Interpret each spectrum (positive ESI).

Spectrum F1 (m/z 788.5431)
86.1003 3
125.0033 4
184.0739 100
185.0794 4
267.2727 3
337.2778 4
339.2930 4
601.5181 11 C39H69O4+
602.5244 7 C35H73NO4P+
603.5369 44 C39H71O4+
604.5372 20
605.5454 8
669.4526 4
728.5272 4
786.5985 7
Best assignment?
Ion C42H79NO10P+, likely [M+H]+ of C42H78NO10P; structure open. Eluted at 8.6 min.

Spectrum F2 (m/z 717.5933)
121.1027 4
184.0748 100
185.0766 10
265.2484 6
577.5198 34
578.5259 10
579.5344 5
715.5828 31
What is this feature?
Lipid: SM 35:1;O2 (C40H81N2O6P, [M+H]+). Eluted at 8.9 min.

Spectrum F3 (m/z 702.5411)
184.0737 100
185.0775 4
339.2906 32 C21H39O3+
340.2954 8
364.2579 4
561.5422 4
699.4700 4
Which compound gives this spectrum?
Precursor ion composition C39H77NO7P+; no structure assigned. Eluted at 9.5 min.

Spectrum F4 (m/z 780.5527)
86.0980 5
125.0018 6
146.9829 21
164.9930 4
184.0740 100
185.0788 9
577.5176 7 C37H69O4+
597.4823 4
599.5029 13 C39H67O4+
721.4797 4
723.4971 12 C41H72O8P+
724.5032 8
777.5806 4
780.5532 7 precursor
What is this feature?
[M+H]+ of PC 36:5, C44H78NO8P. Eluted at 9.8 min.

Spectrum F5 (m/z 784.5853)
146.9822 11
184.0735 100
185.0777 6
577.5176 4
599.5003 6
603.5364 15 C39H71O4+
604.5378 5
723.4893 6
782.5684 7
784.5826 7 precursor
What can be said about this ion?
Ion C44H83NO8P+, likely [M+H]+ of C44H82NO8P; structure open. Eluted at 9.8 min.

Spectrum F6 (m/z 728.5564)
184.0748 100
337.2754 15 C21H37O3+
339.2898 9 C21H39O3+
587.5491 5
591.5323 18 C38H71O4+
592.5413 5 C34H75NO4P+
What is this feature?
Composition C41H79NO7P+; not identified further. Class: Glycerophospholipids. Eluted at 9.9 min.

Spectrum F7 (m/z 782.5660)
146.9827 10 C2H5NaO4P+
184.0742 100
185.0777 4
577.5163 6 C35H70NaO4+
599.5035 9
600.5038 4
723.4913 10 C39H73NaO8P+
724.4912 4
782.5682 15 precursor
Identity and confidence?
Composition C42H82NNaO8P+; not identified further. Class: Glycerophospholipids. Eluted at 10.0 min.

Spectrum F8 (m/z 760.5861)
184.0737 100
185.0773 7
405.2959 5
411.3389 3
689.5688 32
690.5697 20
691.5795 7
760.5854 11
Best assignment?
Lipid: PC 34:1 (C42H82NO8P, [M+H]+). Eluted at 10.8 min.

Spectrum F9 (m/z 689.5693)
123.1164 1 C9H15+
151.1504 1
239.2356 1
267.2674 1 C18H35O+
383.3145 10
384.3206 3
405.2990 5 C23H42NaO4+
406.3032 2
411.3482 8 C25H47O4+
412.3535 3
433.3293 6 C25H46NaO4+
434.3281 2
579.5345 9
580.5399 4
581.5364 1
601.5159 4 C37H70NaO4+
602.5218 2
686.4460 1
689.5699 100 precursor
Annotation?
Ion C41H78NaO6+, likely [M+Na]+ of C41H78O6; structure open. Class: Glycerolipids. Eluted at 10.8 min.

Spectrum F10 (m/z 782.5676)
146.9823 26 C2H5NaO4P+
184.0742 100
185.0768 3
577.5226 10
578.5228 3
599.5002 20 C37H68NaO4+
600.5024 9
723.4984 18
724.4962 7
782.5690 27 precursor
Annotation?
Composition C42H82NNaO8P+; not identified further. Eluted at 13.1 min.

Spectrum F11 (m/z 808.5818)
86.0968 5 C5H12N+
120.9654 11
146.9822 96 C2H5NaO4P+
164.9965 5
184.0738 45
207.9984 98 C3H8NNaO6P+
265.2556 6
467.2509 7
504.3392 5
601.5181 10
602.5207 5
603.5364 56 C39H71O4+
604.5453 12
605.5456 8 C37H74NaO4+
623.5057 26 C41H67O4+
624.5062 8
625.5170 76
626.5228 35
627.5243 10
723.4991 8
742.5473 5
747.4923 19
748.4884 4
749.5103 74 C41H75NaO8P+
750.5195 29 C41H76NaO8P+•
751.5251 5
806.5688 25
808.5867 100 precursor
What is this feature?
Tentative composition C44H84NNaO8P+. Class: Glycerophospholipids. Eluted at 13.1 min.

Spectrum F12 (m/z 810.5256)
120.9687 8 C2H2O4P+
146.9815 11 C2H5NaO4P+
184.0730 7
207.9986 100 C3H8NNaO6P+
603.5345 21
604.5376 8
605.5518 7 C39H73O4+
606.5614 4
625.5169 15
626.5163 7
627.5388 6
629.5456 10 C39H74NaO4+
723.4900 5
749.5079 7 C41H75NaO8P+
750.5175 3
808.5761 6
810.5292 12 precursor
Which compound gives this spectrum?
Ion C42H78NNaO10P+, likely [M+Na]+ of C42H78NO10P; structure open. Class: Glycerophospholipids. Eluted at 13.2 min.

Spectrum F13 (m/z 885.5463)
283.0192 100 C6H13NaO9P+
284.0229 8
603.5338 8
604.5402 6
605.5524 8 C39H73O4+
606.5573 4
627.5295 4
628.5337 3
885.5408 14 precursor
Which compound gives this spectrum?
Ion C45H83NaO13P+, likely [M+Na]+ of C45H83O13P; structure open. Class: Glycerophospholipids. Eluted at 13.2 min.

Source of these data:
Acquired on: maXis
Study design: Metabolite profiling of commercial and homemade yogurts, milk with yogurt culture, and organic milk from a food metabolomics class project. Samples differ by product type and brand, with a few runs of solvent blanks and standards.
Run details: run type: blank; method: C18 reverse phase, positive ESI, maXis Impact
Dataset: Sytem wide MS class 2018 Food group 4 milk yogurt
